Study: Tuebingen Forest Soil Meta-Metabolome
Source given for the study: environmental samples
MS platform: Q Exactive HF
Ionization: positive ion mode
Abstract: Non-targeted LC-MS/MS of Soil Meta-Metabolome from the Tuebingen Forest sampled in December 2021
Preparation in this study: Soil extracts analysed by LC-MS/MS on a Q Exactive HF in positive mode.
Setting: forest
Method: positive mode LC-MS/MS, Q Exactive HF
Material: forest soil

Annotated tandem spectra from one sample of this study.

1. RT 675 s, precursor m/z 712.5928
57.0706 999 C4H9+
71.0861 980 C5H11+
85.1017 593 C6H13+
59.0498 549 C3H7O+
117.0912 142 C6H13O2+
99.1172 89 C7H15+
89.0602 77
74.0970 73
72.0894 59
113.1328 51 C8H17+
69.0705 49 C5H9+
58.0739 47
57.0342 45 C3H5O+
86.1050 41
83.0861 39
127.1482 39
97.1015 38
183.2107 31
111.1171 27
101.0965 25
81.0704 22
299.2941 20
Result: Ion C38H82NO10+, likely [M+NH4]+ of C38H78O10; structure open. Likely class: Organooxygen compounds. (p = 0.97).
Candidates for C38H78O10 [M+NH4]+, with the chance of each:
  CCCCCCCCCCCCCCOCC(C)OCC(C)OCC(C)OCC(C)OCC(C)OCC(C)OCCOCCOCCO 15%
  not listed 85%

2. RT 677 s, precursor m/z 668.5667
57.0706 999 C4H9+
71.0861 969 C5H11+
59.0498 650 C3H7O+
85.1017 579 C6H13+
117.0912 152 C6H13O2+
74.0970 125
99.1172 82 C7H15+
57.0342 55 C3H5O+
141.0158 54
72.0894 52
69.0705 50 C5H9+
113.1327 48 C8H17+
58.0739 47
97.1015 44 C7H13+
83.0861 43 C6H11+
86.1050 42
191.1793 41 C14H23+
127.1482 36
103.0758 35
81.0704 30
183.2108 30
101.0964 27
Result: Ion C36H78NO9+, likely [M+NH4]+ of C36H74O9; structure open. Likely class: Organooxygen compounds. (p = 0.93).
Candidates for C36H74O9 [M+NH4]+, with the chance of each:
  CCCCCCCCCCCCOCC(C)OCC(C)OCC(C)OCC(C)OCC(C)OCC(C)OCC(C)OCC(C)O (in silico) 13%
  CCCCCCCCCCCCOC(C)COC(C)COC(C)COC(C)COC(C)COC(C)COC(C)COC(C)CO 13%
  CCCCCCCCCCCCCCOCC(C)OCC(C)OCC(C)OCC(C)OCC(C)OCC(C)OCCOCCO 4%
  not listed 70%

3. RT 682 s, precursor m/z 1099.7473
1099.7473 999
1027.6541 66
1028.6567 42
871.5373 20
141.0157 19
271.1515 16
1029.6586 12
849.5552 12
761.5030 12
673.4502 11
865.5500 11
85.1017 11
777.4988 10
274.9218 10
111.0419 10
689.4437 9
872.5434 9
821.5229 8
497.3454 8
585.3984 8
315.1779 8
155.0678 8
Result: No annotation.

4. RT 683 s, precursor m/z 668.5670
71.0861 999 C5H11+
57.0705 975 C4H9+
59.0498 615 C3H7O+
85.1016 607 C6H13+
74.0970 297
117.0911 150 C6H13O2+
99.1172 100 C7H15+
89.0601 86
191.1792 83 C14H23+
69.0705 72 C5H9+
57.0342 62 C3H5O+
83.0860 61 C6H11+
97.1015 60 C7H13+
113.1327 55 C8H17+
81.0703 54 C6H9+
95.0859 53 C7H11+
72.0895 49
86.1049 48
173.1322 46
127.1485 45 C9H19+
133.0860 42
58.0739 41
Result: The ion is C36H78NO9+. Likely class: Organooxygen compounds. (p = 0.95)

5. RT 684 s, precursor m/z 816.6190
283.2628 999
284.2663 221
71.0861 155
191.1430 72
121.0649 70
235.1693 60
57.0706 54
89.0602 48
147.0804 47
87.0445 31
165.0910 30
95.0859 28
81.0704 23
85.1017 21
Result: Unknown.
